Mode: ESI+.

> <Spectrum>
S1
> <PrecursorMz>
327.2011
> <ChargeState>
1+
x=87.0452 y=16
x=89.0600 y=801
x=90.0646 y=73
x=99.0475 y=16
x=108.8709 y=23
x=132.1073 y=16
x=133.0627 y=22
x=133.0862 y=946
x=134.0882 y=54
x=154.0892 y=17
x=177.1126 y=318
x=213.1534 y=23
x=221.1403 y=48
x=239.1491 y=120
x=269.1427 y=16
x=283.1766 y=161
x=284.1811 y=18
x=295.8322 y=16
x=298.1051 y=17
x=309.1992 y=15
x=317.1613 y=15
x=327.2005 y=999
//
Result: [M+H]+ of C14H30O8: heptaethylene glycol, OCCOCCOCCOCCOCCOCCOCCO. Class: Organooxygen compounds. Eluted at 140 s.
Candidates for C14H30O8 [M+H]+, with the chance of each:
heptaethylene glycol, OCCOCCOCCOCCOCCOCCOCCO (0.95)
not listed (0.05)
Annotated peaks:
89.0600 C4H9O2+
133.0862 C6H13O3+
177.1126 C8H17O4+
239.1491 C10H23O6+ (C4H8O2 lost)
283.1766 C12H27O7+ (C2H4O lost)
327.2005 precursor

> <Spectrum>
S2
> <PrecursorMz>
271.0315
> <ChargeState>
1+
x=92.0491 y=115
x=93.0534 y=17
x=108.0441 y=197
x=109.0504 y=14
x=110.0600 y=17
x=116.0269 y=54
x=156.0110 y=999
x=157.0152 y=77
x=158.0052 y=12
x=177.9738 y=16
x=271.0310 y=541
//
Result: sulfamethizole, C9H10N4O2S2, [M+H]+, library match (level 2). SMILES Cc1nnc(NS(=O)(=O)c2ccc(N)cc2)s1 Stereochemistry is not determined. Belongs to Benzenoids > Benzene and substituted derivatives. Eluted at 147 s.
Annotated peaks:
92.0491 C6H6N+
108.0441 C6H6NO+
109.0504 C4H5N4+
116.0269 C3H6N3S+
156.0110 C6H6NO2S+
271.0310 precursor

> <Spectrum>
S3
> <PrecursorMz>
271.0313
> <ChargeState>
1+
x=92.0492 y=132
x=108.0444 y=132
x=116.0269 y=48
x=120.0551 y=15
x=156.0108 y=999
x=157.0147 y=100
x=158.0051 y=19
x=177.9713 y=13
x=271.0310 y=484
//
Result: sulfamethizole, C9H10N4O2S2, [M+H]+, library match (level 2). SMILES Cc1nnc(NS(=O)(=O)c2ccc(N)cc2)s1. Class: Benzene and substituted derivatives. Eluted at 148 s.
Annotated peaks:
92.0492 C6H6N+
108.0444 C6H6NO+
116.0269 C3H6N3S+
156.0108 C6H6NO2S+
271.0310 precursor

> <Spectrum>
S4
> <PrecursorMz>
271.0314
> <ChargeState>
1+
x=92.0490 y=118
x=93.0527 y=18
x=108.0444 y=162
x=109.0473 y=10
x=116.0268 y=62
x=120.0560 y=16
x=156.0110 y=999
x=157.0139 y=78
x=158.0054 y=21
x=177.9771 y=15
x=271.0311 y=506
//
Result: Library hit: sulfamethizole; C9H10N4O2S2; [M+H]+; Cc1nnc(NS(=O)(=O)c2ccc(N)cc2)s1. Regioisomers cannot be ruled out by MS2. (Benzene and substituted derivatives). Eluted at 149 s.
Annotated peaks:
92.0490 C6H6N+
108.0444 C6H6NO+
116.0268 C3H6N3S+
156.0110 C6H6NO2S+
271.0311 precursor

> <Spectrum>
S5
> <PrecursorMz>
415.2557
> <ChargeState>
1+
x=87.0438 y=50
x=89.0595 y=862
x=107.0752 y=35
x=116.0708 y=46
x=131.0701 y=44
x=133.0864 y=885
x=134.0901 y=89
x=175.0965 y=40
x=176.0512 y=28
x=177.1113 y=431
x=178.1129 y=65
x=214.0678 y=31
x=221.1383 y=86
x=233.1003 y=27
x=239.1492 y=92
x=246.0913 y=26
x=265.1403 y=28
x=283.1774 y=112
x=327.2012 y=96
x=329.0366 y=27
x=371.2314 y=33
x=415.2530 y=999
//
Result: Level 3: C18H38O10 | [M+H]+ | Nonaethylene glycol or isomer | C(COCCOCCO)OCCOCCOCCOCCOCCOCCO. (Organic oxygen compounds / Organooxygen compounds). Eluted at 154 s.
Annotated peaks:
87.0438 C4H7O2+
89.0595 C4H9O2+
131.0701 C6H11O3+
133.0864 C6H13O3+
175.0965 C8H15O4+
177.1113 C8H17O4+
221.1383 C10H21O5+
239.1492 C10H23O6+
327.2012 C14H31O8+ (C4H8O2 lost)
415.2530 precursor

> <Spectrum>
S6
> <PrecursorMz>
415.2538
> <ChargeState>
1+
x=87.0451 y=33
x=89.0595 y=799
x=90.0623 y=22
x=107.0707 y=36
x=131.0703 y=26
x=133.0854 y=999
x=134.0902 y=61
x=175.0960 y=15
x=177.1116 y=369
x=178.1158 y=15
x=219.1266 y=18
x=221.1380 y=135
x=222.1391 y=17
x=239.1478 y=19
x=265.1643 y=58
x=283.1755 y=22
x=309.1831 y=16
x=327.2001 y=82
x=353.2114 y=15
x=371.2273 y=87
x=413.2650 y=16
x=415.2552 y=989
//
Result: Neutral formula C18H38O10 ([M+H]+); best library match Nonaethylene glycol, SMILES OCCOCCOCCOCCOCCOCCOCCOCCOCCO. Regioisomers cannot be ruled out by MS2. Belongs to Organooxygen compounds. Eluted at 155 s.
Annotated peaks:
89.0595 C4H9O2+
107.0707 C4H11O3+
131.0703 C6H11O3+
133.0854 C6H13O3+
175.0960 C8H15O4+
177.1116 C8H17O4+
221.1380 C10H21O5+
239.1478 C10H23O6+
265.1643 C12H25O6+
283.1755 C12H27O7+
327.2001 C14H31O8+ (C4H8O2 lost)
371.2273 C16H35O9+ (C2H4O lost)
415.2552 precursor

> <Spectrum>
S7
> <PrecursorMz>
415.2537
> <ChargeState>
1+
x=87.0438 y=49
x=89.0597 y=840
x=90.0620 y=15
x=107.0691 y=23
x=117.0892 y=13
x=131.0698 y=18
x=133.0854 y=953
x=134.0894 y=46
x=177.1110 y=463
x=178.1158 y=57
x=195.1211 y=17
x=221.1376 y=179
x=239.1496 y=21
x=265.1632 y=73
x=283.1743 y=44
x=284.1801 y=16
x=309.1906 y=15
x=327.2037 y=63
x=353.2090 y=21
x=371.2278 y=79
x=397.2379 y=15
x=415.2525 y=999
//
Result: C18H38O10, seen as [M+H]+. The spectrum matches Nonaethylene glycol, OCCOCCOCCOCCOCCOCCOCCOCCOCCO (MSI level 2). Belongs to Organic oxygen compounds > Organooxygen compounds. Eluted at 156 s.
Annotated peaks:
87.0438 C4H7O2+
89.0597 C4H9O2+
131.0698 C6H11O3+
133.0854 C6H13O3+
221.1376 C10H21O5+
239.1496 C10H23O6+
265.1632 C12H25O6+
283.1743 C12H27O7+
309.1906 C14H29O7+
371.2278 C16H35O9+ (C2H4O lost)
415.2525 precursor

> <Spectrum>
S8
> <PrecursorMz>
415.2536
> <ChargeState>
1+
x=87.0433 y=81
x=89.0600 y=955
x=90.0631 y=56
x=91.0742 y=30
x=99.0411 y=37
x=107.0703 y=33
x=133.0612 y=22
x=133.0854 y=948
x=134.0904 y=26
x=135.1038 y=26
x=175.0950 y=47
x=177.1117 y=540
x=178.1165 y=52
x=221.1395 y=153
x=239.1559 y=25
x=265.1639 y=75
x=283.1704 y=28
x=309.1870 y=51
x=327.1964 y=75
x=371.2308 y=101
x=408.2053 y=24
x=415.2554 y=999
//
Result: Level 2: Nonaethylene glycol | C18H38O10 | [M+H]+ | OCCOCCOCCOCCOCCOCCOCCOCCOCCO. (Organic oxygen compounds > Organooxygen compounds). Eluted at 156 s.
Annotated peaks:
87.0433 C4H7O2+
89.0600 C4H9O2+
107.0703 C4H11O3+
133.0854 C6H13O3+
177.1117 C8H17O4+
221.1395 C10H21O5+
265.1639 C12H25O6+
415.2554 precursor

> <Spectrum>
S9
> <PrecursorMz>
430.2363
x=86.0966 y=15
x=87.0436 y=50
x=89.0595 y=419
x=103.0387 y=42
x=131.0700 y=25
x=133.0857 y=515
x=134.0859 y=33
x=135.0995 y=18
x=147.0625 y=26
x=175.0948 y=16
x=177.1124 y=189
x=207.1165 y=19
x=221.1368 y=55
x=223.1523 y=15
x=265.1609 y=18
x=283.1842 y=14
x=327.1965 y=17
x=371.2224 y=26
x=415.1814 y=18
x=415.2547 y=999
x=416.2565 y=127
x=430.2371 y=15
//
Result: No confident match or formula. Eluted at 158 s.

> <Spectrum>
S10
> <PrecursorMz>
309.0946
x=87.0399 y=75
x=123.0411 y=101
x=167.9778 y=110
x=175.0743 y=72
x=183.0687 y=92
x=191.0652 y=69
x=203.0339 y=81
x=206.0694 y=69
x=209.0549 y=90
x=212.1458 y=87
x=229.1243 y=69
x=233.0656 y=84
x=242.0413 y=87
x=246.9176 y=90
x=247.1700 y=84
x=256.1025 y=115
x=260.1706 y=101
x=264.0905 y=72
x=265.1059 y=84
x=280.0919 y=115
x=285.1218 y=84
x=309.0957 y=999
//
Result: Unassigned. Eluted at 158 s.

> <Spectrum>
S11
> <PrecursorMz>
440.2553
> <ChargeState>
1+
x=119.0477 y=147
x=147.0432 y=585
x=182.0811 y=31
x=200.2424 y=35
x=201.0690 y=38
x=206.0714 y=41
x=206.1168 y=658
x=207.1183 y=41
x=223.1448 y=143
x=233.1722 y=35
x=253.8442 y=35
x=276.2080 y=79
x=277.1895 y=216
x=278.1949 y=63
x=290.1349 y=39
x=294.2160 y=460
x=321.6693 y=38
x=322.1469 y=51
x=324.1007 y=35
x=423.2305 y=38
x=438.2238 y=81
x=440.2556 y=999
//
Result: Ion C25H34N3O4+, likely [M+H]+ of C25H33N3O4; structure open. Class: Cinnamic acids and derivatives. Eluted at 161 s.
Candidates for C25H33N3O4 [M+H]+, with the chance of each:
NCCCCN(CCCNC(=O)CCc1ccc(O)cc1)C(=O)C=Cc1ccc(O)cc1 (in silico) (0.13)
O=C(C=Cc1ccc(O)cc1)NCCCCNCCCNC(=O)CCc1ccc(O)cc1 (in silico) (0.09)
not listed (0.78)
Annotated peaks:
119.0477 C6H5N3+•
182.0811 C9H12NO3+
201.0690 C16H9+
206.0714 C13H8N3+
206.1168 C12H16NO2+
223.1448 C12H19N2O2+
276.2080 C16H26N3O+
277.1895 C16H25N2O2+
294.2160 C16H28N3O2+
423.2305 C25H31N2O4+ (NH3 lost)
440.2556 precursor

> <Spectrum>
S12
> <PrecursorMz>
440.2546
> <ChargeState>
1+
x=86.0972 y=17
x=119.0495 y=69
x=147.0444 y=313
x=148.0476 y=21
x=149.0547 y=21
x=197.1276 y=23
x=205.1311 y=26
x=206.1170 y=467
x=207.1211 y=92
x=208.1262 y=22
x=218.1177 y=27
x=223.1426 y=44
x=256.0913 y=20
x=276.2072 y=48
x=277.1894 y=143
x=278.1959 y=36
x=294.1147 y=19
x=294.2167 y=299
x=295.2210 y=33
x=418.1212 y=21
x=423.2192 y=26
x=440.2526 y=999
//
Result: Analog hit: Dicoumaroyl Spermidine | O=C(C=Cc1ccc(O)cc1)NCCCCNCCCNC(=O)C=Cc1ccc(O)cc1 | [M+H]+ | delta +2.0157 | +H2. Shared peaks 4, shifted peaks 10. That gives C25H33N3O4 ([M+H]+). The formula is firmer than the structure. Eluted at 163 s.
Annotated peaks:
119.0495 C8H7O+
147.0444 C9H7O2+
206.1170 C12H16NO2+
276.2072 C16H26N3O+
294.2167 C16H28N3O2+
440.2526 precursor

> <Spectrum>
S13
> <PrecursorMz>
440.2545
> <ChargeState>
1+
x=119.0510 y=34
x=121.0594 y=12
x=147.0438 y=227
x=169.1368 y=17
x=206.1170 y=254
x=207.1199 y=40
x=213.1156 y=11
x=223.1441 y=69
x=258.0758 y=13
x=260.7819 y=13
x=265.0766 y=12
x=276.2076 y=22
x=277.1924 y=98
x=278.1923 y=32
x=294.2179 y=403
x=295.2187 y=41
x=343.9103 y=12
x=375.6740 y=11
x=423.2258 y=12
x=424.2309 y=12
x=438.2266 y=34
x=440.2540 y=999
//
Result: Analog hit: Dicoumaroyl Spermidine | O=C(C=Cc1ccc(O)cc1)NCCCCNCCCNC(=O)C=Cc1ccc(O)cc1 | [M+H]+ | delta +2.0157 | +H2. 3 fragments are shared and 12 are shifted. That gives C25H33N3O4 ([M+H]+). The link is tentative. Eluted at 163 s.
Annotated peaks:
147.0438 C9H7O2+
206.1170 C12H16NO2+
223.1441 C12H19N2O2+
276.2076 C16H26N3O+
277.1924 C16H25N2O2+
294.2179 C16H28N3O2+
423.2258 C25H31N2O4+ (NH3 lost)
440.2540 precursor

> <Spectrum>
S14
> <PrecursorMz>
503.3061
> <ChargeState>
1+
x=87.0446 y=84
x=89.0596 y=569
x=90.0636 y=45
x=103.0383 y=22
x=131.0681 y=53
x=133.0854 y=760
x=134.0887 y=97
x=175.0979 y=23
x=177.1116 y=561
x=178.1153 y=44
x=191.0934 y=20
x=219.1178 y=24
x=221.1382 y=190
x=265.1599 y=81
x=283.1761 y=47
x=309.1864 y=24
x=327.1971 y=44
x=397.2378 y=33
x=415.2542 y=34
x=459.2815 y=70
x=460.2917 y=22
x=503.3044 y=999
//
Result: [M+H]+ of C22H46O12. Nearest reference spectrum undecaethylene glycol, OCCOCCOCCOCCOCCOCCOCCOCCOCCOCCOCCO; the fit is partial, so an isomer is as likely. Compound class: Organooxygen compounds. Eluted at 166 s.
Annotated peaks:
87.0446 C4H7O2+
89.0596 C4H9O2+
133.0854 C6H13O3+
177.1116 C8H17O4+
221.1382 C10H21O5+
265.1599 C19H21O+
283.1761 C12H27O7+
459.2815 C20H43O11+ (C2H4O lost)
503.3044 precursor

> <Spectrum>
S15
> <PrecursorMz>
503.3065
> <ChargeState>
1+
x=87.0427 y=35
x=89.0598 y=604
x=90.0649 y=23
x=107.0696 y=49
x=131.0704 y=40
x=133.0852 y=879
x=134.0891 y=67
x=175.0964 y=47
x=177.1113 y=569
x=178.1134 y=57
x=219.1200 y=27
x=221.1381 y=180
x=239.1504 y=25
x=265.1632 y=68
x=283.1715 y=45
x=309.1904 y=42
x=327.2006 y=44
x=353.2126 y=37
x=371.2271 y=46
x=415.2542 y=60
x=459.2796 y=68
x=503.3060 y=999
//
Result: [M+H]+ of undecaethylene glycol (C22H46O12); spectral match. O(CCO)CCOCCOCCOCCOCCOCCOCCOCCOCCOCCO. Compound class: Organic oxygen compounds / Organooxygen compounds. Eluted at 167 s.
Annotated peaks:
89.0598 C4H9O2+
107.0696 C4H11O3+
131.0704 C6H11O3+
133.0852 C6H13O3+
175.0964 C8H15O4+
177.1113 C8H17O4+
221.1381 C10H21O5+
239.1504 C10H23O6+
265.1632 C12H25O6+
327.2006 C14H31O8+
503.3060 precursor

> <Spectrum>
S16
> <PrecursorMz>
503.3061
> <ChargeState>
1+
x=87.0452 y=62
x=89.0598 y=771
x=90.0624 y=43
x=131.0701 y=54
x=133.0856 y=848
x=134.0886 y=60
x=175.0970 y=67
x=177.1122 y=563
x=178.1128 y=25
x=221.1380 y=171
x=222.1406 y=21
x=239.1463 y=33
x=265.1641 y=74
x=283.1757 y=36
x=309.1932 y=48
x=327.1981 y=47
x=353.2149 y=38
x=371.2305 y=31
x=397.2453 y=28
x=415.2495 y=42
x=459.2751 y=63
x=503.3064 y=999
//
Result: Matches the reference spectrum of undecaethylene glycol. Formula C22H46O12, ion [M+H]+, structure OCCOCCOCCOCCOCCOCCOCCOCCOCCOCCOCCO. (Organooxygen compounds). Eluted at 168 s.
Annotated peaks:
89.0598 C4H9O2+
131.0701 C6H11O3+
133.0856 C6H13O3+
175.0970 C8H15O4+
177.1122 C8H17O4+
221.1380 C10H21O5+
265.1641 C12H25O6+
283.1757 C12H27O7+
503.3064 precursor

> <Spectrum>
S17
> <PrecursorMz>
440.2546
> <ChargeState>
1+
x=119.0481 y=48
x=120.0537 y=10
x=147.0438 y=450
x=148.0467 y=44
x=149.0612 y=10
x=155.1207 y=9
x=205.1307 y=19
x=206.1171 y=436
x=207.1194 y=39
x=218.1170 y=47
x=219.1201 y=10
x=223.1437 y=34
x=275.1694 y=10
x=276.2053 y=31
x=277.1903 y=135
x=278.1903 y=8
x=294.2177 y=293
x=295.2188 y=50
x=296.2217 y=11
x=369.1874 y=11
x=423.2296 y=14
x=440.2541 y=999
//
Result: Level 3: related to the [M+H]+ ion of Dicoumaroyl Spermidine, O=C(C=Cc1ccc(O)cc1)NCCCCNCCCNC(=O)C=Cc1ccc(O)cc1, with +H2 (+2.0157 Da). (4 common, 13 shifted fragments) Formula C25H33N3O4, [M+H]+. Reads as two more hydrogens (a reduced form). Treat the relationship as a lead only. Eluted at 168 s.
Annotated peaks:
119.0481 C6H5N3+•
147.0438 C9H7O2+
206.1171 C12H16NO2+
223.1437 C12H19N2O2+
277.1903 C16H25N2O2+
278.1903 C20H24N+
294.2177 C16H28N3O2+
440.2541 precursor

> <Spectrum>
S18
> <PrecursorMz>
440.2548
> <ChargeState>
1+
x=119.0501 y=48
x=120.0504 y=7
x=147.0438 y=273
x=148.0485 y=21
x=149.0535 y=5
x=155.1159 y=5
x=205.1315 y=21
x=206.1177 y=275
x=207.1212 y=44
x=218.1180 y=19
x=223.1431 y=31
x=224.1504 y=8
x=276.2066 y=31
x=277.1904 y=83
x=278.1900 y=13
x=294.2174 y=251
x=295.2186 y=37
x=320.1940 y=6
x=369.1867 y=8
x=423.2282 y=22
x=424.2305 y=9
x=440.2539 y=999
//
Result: The ion is C25H34N3O4+. Class: Cinnamic acids and derivatives. Eluted at 168 s.
Annotated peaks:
119.0501 C8H7O+
147.0438 C9H7O2+
206.1177 C12H16NO2+
218.1180 C13H16NO2+
223.1431 C12H19N2O2+
276.2066 C16H26N3O+
277.1904 C16H25N2O2+
278.1900 C20H24N+
294.2174 C16H28N3O2+
423.2282 C25H31N2O4+ (NH3 lost)
440.2539 precursor

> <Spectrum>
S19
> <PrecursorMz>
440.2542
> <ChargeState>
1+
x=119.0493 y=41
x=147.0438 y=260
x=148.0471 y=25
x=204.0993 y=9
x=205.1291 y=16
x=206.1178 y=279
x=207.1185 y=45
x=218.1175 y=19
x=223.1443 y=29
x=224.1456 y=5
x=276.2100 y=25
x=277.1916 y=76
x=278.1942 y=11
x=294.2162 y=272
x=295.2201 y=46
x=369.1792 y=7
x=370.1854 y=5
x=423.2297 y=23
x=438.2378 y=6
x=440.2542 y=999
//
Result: The ion is C25H34N3O4+. Class: Cinnamic acids and derivatives. Eluted at 169 s.
Annotated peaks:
119.0493 C8H7O+
147.0438 C9H7O2+
206.1178 C12H16NO2+
218.1175 C13H16NO2+
223.1443 C12H19N2O2+
277.1916 C16H25N2O2+
294.2162 C16H28N3O2+
423.2297 C25H31N2O4+ (NH3 lost)
440.2542 precursor

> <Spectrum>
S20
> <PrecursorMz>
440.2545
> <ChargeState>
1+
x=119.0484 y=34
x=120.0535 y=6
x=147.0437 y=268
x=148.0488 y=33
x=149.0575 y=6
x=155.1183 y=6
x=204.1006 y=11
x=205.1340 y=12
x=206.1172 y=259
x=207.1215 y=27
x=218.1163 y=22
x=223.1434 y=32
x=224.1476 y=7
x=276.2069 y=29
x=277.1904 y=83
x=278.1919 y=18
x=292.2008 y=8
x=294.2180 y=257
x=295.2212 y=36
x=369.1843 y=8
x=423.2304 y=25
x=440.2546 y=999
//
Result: The ion is C25H34N3O4+. Class: Cinnamic acids and derivatives. Eluted at 170 s.
Annotated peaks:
119.0484 C8H7O+
147.0437 C9H7O2+
205.1340 C12H17N2O+
206.1172 C12H16NO2+
218.1163 C13H16NO2+
223.1434 C12H19N2O2+
276.2069 C16H26N3O+
277.1904 C16H25N2O2+
294.2180 C16H28N3O2+
423.2304 C25H31N2O4+ (NH3 lost)
440.2546 precursor

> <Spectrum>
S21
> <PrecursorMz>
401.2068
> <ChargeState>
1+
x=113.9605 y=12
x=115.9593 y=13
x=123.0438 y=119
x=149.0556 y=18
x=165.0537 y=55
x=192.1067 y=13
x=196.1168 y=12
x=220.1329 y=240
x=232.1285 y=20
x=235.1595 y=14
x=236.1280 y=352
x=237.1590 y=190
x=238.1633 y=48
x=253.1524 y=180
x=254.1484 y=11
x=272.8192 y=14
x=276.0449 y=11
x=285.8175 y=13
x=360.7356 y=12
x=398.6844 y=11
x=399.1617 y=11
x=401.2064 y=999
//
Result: Ion C22H29N2O5+, likely [M+H]+ of C22H28N2O5; structure open. Class: Phenols. Eluted at 173 s.
Candidates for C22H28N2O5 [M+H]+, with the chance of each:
O=C(CCc1ccc(O)cc1)NCCCCNC(=O)CCc1ccc(O)c(O)c1 (in silico) (0.22)
not listed (0.78)
Annotated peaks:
123.0438 C7H7O2+
149.0556 C4H9N2O4+
165.0537 C9H9O3+
220.1329 C13H18NO2+
236.1280 C13H18NO3+
237.1590 C13H21N2O2+
401.2064 precursor

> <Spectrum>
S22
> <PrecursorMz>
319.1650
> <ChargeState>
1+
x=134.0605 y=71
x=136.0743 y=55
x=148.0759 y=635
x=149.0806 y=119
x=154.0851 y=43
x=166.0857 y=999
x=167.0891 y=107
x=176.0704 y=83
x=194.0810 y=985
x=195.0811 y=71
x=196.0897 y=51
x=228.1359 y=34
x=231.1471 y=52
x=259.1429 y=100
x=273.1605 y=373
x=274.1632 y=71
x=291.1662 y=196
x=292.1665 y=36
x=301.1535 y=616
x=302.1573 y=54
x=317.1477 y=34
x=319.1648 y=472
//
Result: Ion C17H23N2O4+, likely [M+H]+ of C17H22N2O4; structure open. Eluted at 199 s.
Annotated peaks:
134.0605 C8H8NO+
148.0759 C9H10NO+
166.0857 C9H12NO2+
176.0704 C10H10NO2+
194.0810 C10H12NO3+
195.0811 C14H11O+
259.1429 C15H19N2O2+ (C2H4O2 lost)
273.1605 C16H21N2O2+ (CH2O2 lost)
301.1535 C17H21N2O3+ (H2O lost)
319.1648 precursor

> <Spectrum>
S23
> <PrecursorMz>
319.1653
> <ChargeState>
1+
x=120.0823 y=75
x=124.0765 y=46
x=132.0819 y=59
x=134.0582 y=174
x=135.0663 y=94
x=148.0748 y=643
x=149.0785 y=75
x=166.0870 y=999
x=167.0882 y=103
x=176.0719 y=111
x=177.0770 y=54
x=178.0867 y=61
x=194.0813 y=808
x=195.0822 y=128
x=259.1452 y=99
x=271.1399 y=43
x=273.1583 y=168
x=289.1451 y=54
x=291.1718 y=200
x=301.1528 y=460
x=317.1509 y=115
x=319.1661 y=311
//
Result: Ion C17H23N2O4+, likely [M+H]+ of C17H22N2O4; structure open. Eluted at 206 s.
Annotated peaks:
124.0765 C7H10NO+
148.0748 C9H10NO+
166.0870 C9H12NO2+
178.0867 C10H12NO2+
194.0813 C10H12NO3+
259.1452 C15H19N2O2+ (C2H4O2 lost)
273.1583 C16H21N2O2+ (CH2O2 lost)
291.1718 C16H23N2O3+ (CO lost)
319.1661 precursor

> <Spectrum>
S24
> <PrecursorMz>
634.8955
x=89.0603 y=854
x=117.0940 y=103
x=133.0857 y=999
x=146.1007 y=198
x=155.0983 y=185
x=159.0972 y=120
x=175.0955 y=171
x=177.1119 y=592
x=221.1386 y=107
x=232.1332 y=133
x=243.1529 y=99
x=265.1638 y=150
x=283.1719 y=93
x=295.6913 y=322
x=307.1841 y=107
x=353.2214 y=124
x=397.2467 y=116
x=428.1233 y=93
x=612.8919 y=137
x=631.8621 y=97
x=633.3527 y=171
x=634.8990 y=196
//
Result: Unknown. Eluted at 217 s.

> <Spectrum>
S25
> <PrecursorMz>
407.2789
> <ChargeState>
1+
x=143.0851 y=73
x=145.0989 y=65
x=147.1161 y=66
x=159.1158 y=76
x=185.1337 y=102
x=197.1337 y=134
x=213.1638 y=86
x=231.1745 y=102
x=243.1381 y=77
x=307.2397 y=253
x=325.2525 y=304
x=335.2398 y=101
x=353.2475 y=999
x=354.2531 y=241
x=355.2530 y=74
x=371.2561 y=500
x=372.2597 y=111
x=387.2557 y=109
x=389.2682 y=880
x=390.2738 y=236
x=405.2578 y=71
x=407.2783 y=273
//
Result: Tentative: 3-alpha-7-beta-12-keto (C24H38O5, [M+H]+), CC(CCC(=O)O)C1CCC2C3C(O)CC4CC(O)CCC4(C)C3CC(=O)C12C, or a close isomer. (Lipids and lipid-like molecules / Steroids and steroid derivatives). Eluted at 233 s.
Annotated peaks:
147.1161 C11H15+
185.1337 C14H17+
197.1337 C15H17+
213.1638 C16H21+
231.1745 C16H23O+
325.2525 C23H33O+ (CH6O4 lost)
353.2475 C24H33O2+ (3 H2O lost)
371.2561 C24H35O3+ (2 H2O lost)
389.2682 C24H37O4+ (H2O lost)
407.2783 precursor

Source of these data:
Species: Homo sapiens
Acquired on: maXis impact HD
Extract: 90% ethanol-water
Method: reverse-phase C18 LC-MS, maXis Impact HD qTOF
Material: stool (fecal swab)
Dataset: American Gut Phase 1 - Metabolomics
Accession: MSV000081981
